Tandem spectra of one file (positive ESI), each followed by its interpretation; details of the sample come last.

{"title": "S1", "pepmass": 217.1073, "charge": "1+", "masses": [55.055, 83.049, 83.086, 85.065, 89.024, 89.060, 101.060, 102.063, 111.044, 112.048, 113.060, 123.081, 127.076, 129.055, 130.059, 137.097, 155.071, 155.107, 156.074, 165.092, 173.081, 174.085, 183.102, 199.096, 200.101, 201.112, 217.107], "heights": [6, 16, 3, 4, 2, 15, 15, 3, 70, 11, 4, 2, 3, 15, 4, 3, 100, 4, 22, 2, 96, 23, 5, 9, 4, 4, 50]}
The ion is C10H17O5+. Estimated probability 0.99. RT = 162 s.
Peak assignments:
55.055 = C4H7+ (loss of C6H10O5)
83.049 = C5H7O+ (loss of C5H10O4)
85.065 = C5H9O+ (loss of C5H8O4)
89.060 = C4H9O2+ (loss of C6H8O3)
101.060 = C5H9O2+ (loss of C5H8O3)
111.044 = C6H7O2+ (loss of C4H10O3)
129.055 = C6H9O3+ (loss of C4H8O2)
155.071 = C8H11O3+ (loss of C2H6O2)
173.081 = C8H13O4+ (loss of C2H4O)
199.096 = C10H15O4+ (loss of H2O)
217.107 = C10H17O5+ (precursor)

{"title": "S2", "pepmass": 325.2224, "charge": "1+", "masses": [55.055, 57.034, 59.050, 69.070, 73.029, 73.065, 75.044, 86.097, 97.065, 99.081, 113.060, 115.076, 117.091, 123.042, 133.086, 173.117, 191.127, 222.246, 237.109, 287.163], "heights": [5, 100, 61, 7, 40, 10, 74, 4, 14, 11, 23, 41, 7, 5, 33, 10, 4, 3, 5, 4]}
C15H33O7+; most likely C15H32O7 as [M+H]+. No structure assigned. Estimated probability 0.94. RT = 162 s.
Structure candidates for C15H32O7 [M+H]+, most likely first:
CC(O)COCC(COCC(C)OCC(C)O)OCC(C)O: 0.12
CC(O)COC(C)COCC(O)COC(C)COC(C)CO: 0.05
none of these: 0.83
Peak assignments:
55.055 = C4H7+
57.034 = C3H5O+
59.050 = C3H7O+
69.070 = C5H9+
73.029 = C3H5O2+
73.065 = C4H9O+
75.044 = C3H7O2+
97.065 = C6H9O+
99.081 = C6H11O+
113.060 = C6H9O2+
115.076 = C6H11O2+
117.091 = C6H13O2+
133.086 = C6H13O3+ (loss of C9H20O4)
173.117 = C9H17O3+ (loss of C6H16O4)

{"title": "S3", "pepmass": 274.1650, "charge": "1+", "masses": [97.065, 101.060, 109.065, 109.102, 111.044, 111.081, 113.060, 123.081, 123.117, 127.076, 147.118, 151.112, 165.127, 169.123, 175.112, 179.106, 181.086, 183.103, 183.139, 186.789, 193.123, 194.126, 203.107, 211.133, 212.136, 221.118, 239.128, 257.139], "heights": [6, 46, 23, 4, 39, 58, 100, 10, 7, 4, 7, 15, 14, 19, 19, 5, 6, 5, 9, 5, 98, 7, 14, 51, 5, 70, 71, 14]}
The ion is C13H24NO5+. Estimated probability 1.00. RT = 176 s.
Peak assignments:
97.065 = C6H9O+ (loss of C7H15NO4)
101.060 = C5H9O2+ (loss of C8H15NO3)
109.065 = C7H9O+ (loss of C6H15NO4)
109.102 = C8H13+ (loss of C5H11NO5)
111.044 = C6H7O2+ (loss of C7H17NO3)
111.081 = C7H11O+ (loss of C6H13NO4)
113.060 = C6H9O2+ (loss of C7H15NO3)
123.081 = C8H11O+ (loss of C5H13NO4)
123.117 = C9H15+ (loss of C4H9NO5)
127.076 = C7H11O2+ (loss of C6H13NO3)
147.118 = C11H15+ (loss of C2H9NO5)
151.112 = C10H15O+ (loss of C3H9NO4)
165.127 = C11H17O+ (loss of C2H7NO4)
169.123 = C10H17O2+ (loss of C3H7NO3)
175.112 = C12H15O+ (loss of CH9NO4)
179.106 = C11H15O2+ (loss of C2H9NO3)
181.086 = C10H13O3+ (loss of C3H11NO2)
183.103 = C10H15O3+ (loss of C3H9NO2)
183.139 = C11H19O2+ (loss of C2H5NO3)
193.123 = C12H17O2+ (loss of CH7NO3)
203.107 = C13H15O2+ (loss of H9NO3)
211.133 = C12H19O3+ (loss of CH5NO2)
221.118 = C13H17O3+ (loss of 2 H2O + NH3)
239.128 = C13H19O4+ (loss of H2O + NH3)
257.139 = C13H21O5+ (loss of NH3)

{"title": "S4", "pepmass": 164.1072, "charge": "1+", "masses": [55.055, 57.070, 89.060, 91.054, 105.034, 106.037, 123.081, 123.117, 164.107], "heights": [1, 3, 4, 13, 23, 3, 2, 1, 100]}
The ion is C10H14NO+. Estimated probability 1.00. RT = 181 s.
Peak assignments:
55.055 = C4H7+ (loss of C6H7NO)
57.070 = C4H9+ (loss of C6H5NO)
91.054 = C7H7+ (loss of C3H7NO)
105.034 = C7H5O+ (loss of C3H9N)
123.081 = C8H11O+ (loss of C2H3N)
164.107 = C10H14NO+ (precursor)

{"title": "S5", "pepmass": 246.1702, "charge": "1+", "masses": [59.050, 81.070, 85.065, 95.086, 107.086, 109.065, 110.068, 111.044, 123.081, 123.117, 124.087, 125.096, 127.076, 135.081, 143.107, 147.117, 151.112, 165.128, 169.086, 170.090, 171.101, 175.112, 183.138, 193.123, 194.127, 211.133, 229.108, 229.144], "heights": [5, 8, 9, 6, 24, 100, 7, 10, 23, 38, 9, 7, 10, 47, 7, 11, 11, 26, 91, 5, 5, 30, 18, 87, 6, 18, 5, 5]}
The ion is C12H24NO4+. Estimated probability 1.00. RT = 181 s.
Peak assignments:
59.050 = C3H7O+ (loss of C9H17NO3)
81.070 = C6H9+ (loss of C6H15NO4)
85.065 = C5H9O+ (loss of C7H15NO3)
95.086 = C7H11+ (loss of C5H13NO4)
107.086 = C8H11+ (loss of C4H13NO4)
109.065 = C7H9O+ (loss of C5H15NO3)
111.044 = C6H7O2+ (loss of C6H17NO2)
123.081 = C8H11O+ (loss of C4H13NO3)
123.117 = C9H15+ (loss of C3H9NO4)
125.096 = C8H13O+ (loss of C4H11NO3)
127.076 = C7H11O2+ (loss of C5H13NO2)
135.081 = C9H11O+ (loss of C3H13NO3)
143.107 = C8H15O2+ (loss of C4H9NO2)
147.117 = C11H15+ (loss of CH9NO4)
151.112 = C10H15O+ (loss of C2H9NO3)
165.128 = C11H17O+ (loss of CH7NO3)
169.086 = C9H13O3+ (loss of C3H11NO)
171.101 = C9H15O3+ (loss of C3H9NO)
175.112 = C12H15O+ (loss of H9NO3)
183.138 = C11H19O2+ (loss of CH5NO2)
193.123 = C12H17O2+ (loss of 2 H2O + NH3)
211.133 = C12H19O3+ (loss of H2O + NH3)
229.144 = C12H21O4+ (loss of NH3)

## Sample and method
Species: Homo sapiens
MS platform: Q Exactive
Method: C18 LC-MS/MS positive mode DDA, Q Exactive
Material: tooth crown (enamel and dentin)
Treatment: no bleaching (control)
Dataset: phase 3 300 human teeth samples
